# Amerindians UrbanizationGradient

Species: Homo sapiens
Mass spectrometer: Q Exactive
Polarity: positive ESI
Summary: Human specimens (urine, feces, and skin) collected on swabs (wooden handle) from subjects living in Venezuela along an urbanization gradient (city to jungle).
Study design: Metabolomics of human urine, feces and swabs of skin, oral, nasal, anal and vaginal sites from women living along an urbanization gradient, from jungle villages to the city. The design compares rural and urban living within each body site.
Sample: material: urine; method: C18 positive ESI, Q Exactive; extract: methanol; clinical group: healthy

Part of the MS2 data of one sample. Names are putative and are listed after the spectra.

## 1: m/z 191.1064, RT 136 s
(191.1067,100) = precursor
(173.0963,35) = C12H13O+
(163.1120,30) = C11H15O+
(149.0964,12) = C10H13O+
(148.0571,13)
(146.0602,26)
(145.1013,46) = C11H13+
(144.0446,13)
(135.0805,9) = C9H11O+
(133.1013,12) = C10H13+
(131.0857,67) = C10H11+
(120.0810,12)
(117.0700,13) = C9H9+
(91.0543,20) = C7H7+
## 2: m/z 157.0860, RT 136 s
(157.0861,4) = precursor
(111.1170,4)
(111.0806,11) = C7H11O+
(110.0715,5)
(97.0650,5) = C6H9O+
(95.0856,5) = C7H11+
(93.0700,11) = C7H9+
(87.0806,5) = C5H11O+
(83.0858,100) = C6H11+
(83.0494,14) = C5H7O+
(69.0703,51) = C5H9+
(67.0547,4)
(55.0548,71) = C4H7+
(55.0184,9) = C3H3O+
## 3: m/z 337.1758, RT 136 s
(337.1760,100) = precursor
(278.1022,20) = C14H16NO5+
(194.0814,14) = C10H12NO3+
(185.0447,11) = C8H9O5+
(177.0744,3)
(176.0708,68) = C10H10NO2+
(148.0758,79) = C9H10NO+
(144.1020,9) = C7H14NO2+
(130.0863,3)
(130.0653,8) = C9H8N+
(101.0235,3)
(94.0653,50) = C6H8N+
(85.0286,89) = C4H5O2+
(60.0813,18) = C3H10N+
## 4: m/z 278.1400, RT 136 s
(278.1425,12) = precursor
(261.1155,100) = C12H21O4S+
(215.0739,13) = C10H15O3S+
(201.1120,38) = C10H17O4+
(183.1017,31) = C10H15O3+
(165.0912,44) = C10H13O2+
(155.1068,14) = C9H15O2+
(147.0806,12) = C10H11O+
(144.0656,13)
(137.0962,76) = C9H13O+
(130.0500,12)
(119.0856,46) = C9H11+
(95.0856,12) = C7H11+
(86.0966,12)
## 5: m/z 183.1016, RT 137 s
(183.1018,33) = precursor
(165.0912,39) = C10H13O2+
(147.0806,24) = C10H11O+
(139.0743,26)
(137.0962,89) = C9H13O+
(137.0600,22) = C8H9O2+
(123.0805,19) = C8H11O+
(119.0856,100) = C9H11+
(109.1013,39) = C8H13+
(109.0649,31) = C7H9O+
(95.0856,71) = C7H11+
(93.0700,35) = C7H9+
(91.0544,33) = C7H7+
(67.0546,23) = C5H7+
## 6: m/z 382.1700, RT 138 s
(207.0991,7)
(206.0811,3)
(205.0848,3)
(190.1157,3)
(189.1122,100) = C9H17O4+
(171.1016,47) = C9H15O3+
(143.1068,71) = C8H15O2+
(125.0962,24) = C8H13O+
(114.0663,10)
(97.1013,41) = C7H13+
(85.0285,4)
## 7: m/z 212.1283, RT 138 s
(212.1283,27) = precursor
(194.1177,100) = C11H16NO2+
(194.0814,15)
(184.0759,5)
(166.1228,67) = C10H16NO+
(166.0864,27) = C9H12NO2+
(148.0758,36) = C9H10NO+
(147.1170,5)
(133.1012,8) = C10H13+
(123.0442,10) = C7H7O2+
(98.0602,73) = C5H8NO+
(95.0493,6) = C6H7O+
(72.0811,19) = C4H10N+
(55.0548,5) = C4H7+
## 8: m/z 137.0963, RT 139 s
(137.0962,55) = precursor
(122.0363,12)
(120.0445,27)
(119.0856,25) = C9H11+
(109.1013,23) = C8H13+
(109.0649,39) = C7H9O+
(95.0856,86) = C7H11+
(95.0493,15) = C6H7O+
(93.0700,41) = C7H9+
(92.0576,12)
(91.0544,100) = C7H7+
(81.0701,96) = C6H9+
(79.0545,18) = C6H7+
(67.0546,38) = C5H7+
## 9: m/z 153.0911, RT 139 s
(153.0914,14) = precursor
(135.0805,28) = C9H11O+
(125.0962,60) = C8H13O+
(111.0442,9) = C6H7O2+
(107.0856,36) = C8H11+
(107.0492,14) = C7H7O+
(93.0700,100) = C7H9+
(91.0544,19) = C7H7+
(85.0286,22) = C4H5O2+
(81.0701,15) = C6H9+
(79.0545,24) = C6H7+
(69.0703,10) = C5H9+
(55.0548,8) = C4H7+
(55.0184,17) = C3H3O+
## 10: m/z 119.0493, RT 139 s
(119.0493,100) = precursor
(109.0649,69)
(95.0492,7)
(92.0577,3)
(91.0543,81) = C7H7+
(65.0390,7) = C5H5+
(59.0735,3)
## 11: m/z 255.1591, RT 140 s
(237.1484,32) = C14H21O3+
(219.1383,40) = C14H19O2+
(209.0965,96)
(191.0704,72)
(163.0755,36)
(159.1171,21) = C12H15+
(135.0805,100) = C9H11O+
(125.0235,54) = C6H5O3+
(117.0700,27) = C9H9+
(107.0856,24) = C8H11+
(105.0336,68) = C7H5O+
(95.0857,20) = C7H11+
(93.0700,32) = C7H9+
(81.0702,23) = C6H9+
## 12: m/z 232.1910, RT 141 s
(232.1910,41) = precursor
(215.1839,6)
(214.1804,100) = C12H24NO2+
(197.1731,5)
(196.1698,95) = C12H22NO+
(179.1432,6) = C12H19O+
(161.1327,13) = C12H17+
(133.1012,4) = C10H13+
(119.0856,5) = C9H11+
(95.0856,14) = C7H11+
(83.0858,5) = C6H11+
(81.0701,9) = C6H9+
(70.0655,6) = C4H8N+
(69.0703,6) = C5H9+
## 13: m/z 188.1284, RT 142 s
(170.1178,58) = C9H16NO2+
(161.0963,7)
(151.0757,5)
(128.1071,9) = C7H14NO+
(123.0805,12) = C8H11O+
(100.0394,17) = C4H6NO2+
(99.0806,31) = C6H11O+
(95.0856,7) = C7H11+
(90.0551,100) = C3H8NO2+
(86.0967,4) = C5H12N+
(83.0858,6) = C6H11+
(81.0702,6) = C6H9+
(72.0448,16) = C3H6NO+
(71.0859,39) = C5H11+
## 14: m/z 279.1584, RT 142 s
(279.1592,22) = precursor
(261.1486,34) = C16H21O3+
(243.1382,100) = C16H19O2+
(225.1281,44) = C16H17O+
(219.1382,63) = C14H19O2+
(215.1433,26) = C15H19O+
(201.1275,30) = C14H17O+
(197.1326,32) = C15H17+
(183.1170,36) = C14H15+
(177.0912,22) = C11H13O2+
(177.0549,38) = C10H9O3+
(119.0857,19) = C9H11+
(105.0700,28) = C8H9+
(81.0701,27) = C6H9+
## 15: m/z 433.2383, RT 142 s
(433.2372,89) = precursor
(312.2158,4)
(256.1545,4)
(253.1435,43) = C14H21O4+
(230.1211,9) = C11H20NO2S+
(169.1224,17) = C10H17O2+
(151.1119,17) = C10H15O+
(144.1020,15) = C7H14NO2+
(130.0864,8) = C6H12NO2+
(123.1170,8) = C9H15+
(109.1014,5) = C8H13+
(85.0286,100) = C4H5O2+
(81.0701,8) = C6H9+
(60.0813,16) = C3H10N+
## 16: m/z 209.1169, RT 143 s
(209.1156,23) = precursor
(191.1066,72) = C12H15O2+
(163.1119,56) = C11H15O+
(149.0963,35) = C10H13O+
(149.0599,35) = C9H9O2+
(145.1013,36) = C11H13+
(135.0441,32) = C8H7O2+
(131.0856,27) = C10H11+
(121.1012,31) = C9H13+
(105.0700,100) = C8H9+
(93.0700,24) = C7H9+
(91.0543,36) = C7H7+
(90.0551,26)
(76.0396,49)
## 17: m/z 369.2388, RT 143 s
(369.2388,47) = precursor
(169.1337,65) = C9H17N2O+
(100.0758,100) = C5H10NO+
## 18: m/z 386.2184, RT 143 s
(386.2178,100) = precursor
(309.1328,8) = C16H21O6+
(189.0912,12) = C12H13O2+
(175.1483,12) = C13H19+
(165.0912,21) = C10H13O2+
(161.0963,8) = C11H13O+
(147.0806,40) = C10H11O+
(137.0962,19) = C9H13O+
(133.1013,11) = C10H13+
(119.0857,44) = C9H11+
(91.0543,8) = C7H7+
(85.0286,33) = C4H5O2+
(81.0337,11) = C5H5O+
(60.0813,18) = C3H10N+
## 19: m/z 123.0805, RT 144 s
(123.0805,21) = precursor
(105.0337,11)
(95.0857,19) = C7H11+
(95.0493,6) = C6H7O+
(93.0700,3)
(88.0233,53)
(81.0701,15) = C6H9+
(79.0545,15) = C6H7+
(79.0181,100) = C5H3O+
(70.0129,14)
(67.0546,12) = C5H7+
(56.9653,37)
## 20: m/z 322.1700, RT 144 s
(322.1684,30) = precursor
(305.1411,23) = C14H25O5S+
(215.1105,55) = C11H19O2S+
(183.1382,72) = C11H19O2+
(165.1277,86) = C11H17O+
(147.1170,100) = C11H15+
(123.1170,26) = C9H15+
(121.1013,26) = C9H13+
(119.0857,25) = C9H11+
(105.0700,27) = C8H9+
(87.0265,28) = C4H7S+
(85.0650,38) = C5H9O+
(81.0701,49) = C6H9+
(71.0496,28) = C4H7O+

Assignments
1 (191.1064): Precursor ion composition C12H15O2+; no structure assigned.
2 (157.0860): The ion is C8H13O3+.
3 (337.1758): Ion C17H25N2O5+, likely [M+H]+ of C17H24N2O5; structure open.
Structure candidates for C17H24N2O5 [M+H]+, most likely first: C[N+](C)(C)CC(CC(=O)[O-])OC(=O)CCC(=O)Nc1ccccc1 (in silico) 0.22; something else 0.78
4 (278.1400): Ion C12H24NO4S+, likely [M+NH4]+ of C12H20O4S; structure open.
5 (183.1016): The ion is C10H15O3+.
6 (382.1700): Ion C15H28NO10+, likely [M+NH4]+ of C15H24O10; structure open.
7 (212.1283): Ion C11H18NO3+, likely [M+H]+ of C11H17NO3; structure open.
8 (137.0963): The ion is C9H13O+.
9 (153.0911): The ion is C9H13O2+.
10 (119.0493): The ion is C8H7O+.
11 (255.1591): The ion is C14H23O4+.
12 (232.1910): Ion C12H26NO3+, likely [M+H]+ of C12H25NO3; structure open.
13 (188.1284): Ion C9H18NO3+, likely [M+H]+ of C9H17NO3; structure open. Class: Carboxylic acids and derivatives.
Structure candidates for C9H17NO3 [M+H]+, most likely first: 2-(hexanoylamino)propanoic acid, CCCCCC(=O)NC(C)C(=O)O 0.07; 3-(hexanoylamino)propanoic acid, CCCCCC(=O)NCCC(=O)O (in silico) 0.05; something else 0.88
14 (279.1584): The ion is best explained as C16H23O4+.
15 (433.2383): Ion C20H37N2O6S+, likely [M+H]+ of C20H36N2O6S; structure open.
Structure candidates for C20H36N2O6S [M+H]+, most likely first: CCCCCC=CC(CC(=O)OC(CC(=O)[O-])C[N+](C)(C)C)SCC(N)C(=O)O (in silico) 0.14; CCCCCC=CC(CC(=O)OC(CCC(=O)[O-])[N+](C)(C)C)SCC(N)C(=O)O (in silico) 0.03; something else 0.83
16 (209.1169): The ion is C12H17O3+. Possibly formed in the source.
17 (369.2388): Best ion formula, uncertain: C19H33N2O5+.
18 (386.2184): Ion C19H32NO7+, likely [M+H]+ of C19H31NO7; structure open. Class: Fatty Acyls.
19 (123.0805): Ion C8H11O+, likely [M+H]+ of C8H10O; structure open.
20 (322.1700): Ion C14H28NO5S+, likely [M+H]+ of C14H27NO5S; structure open. Class: Carboxylic acids and derivatives.
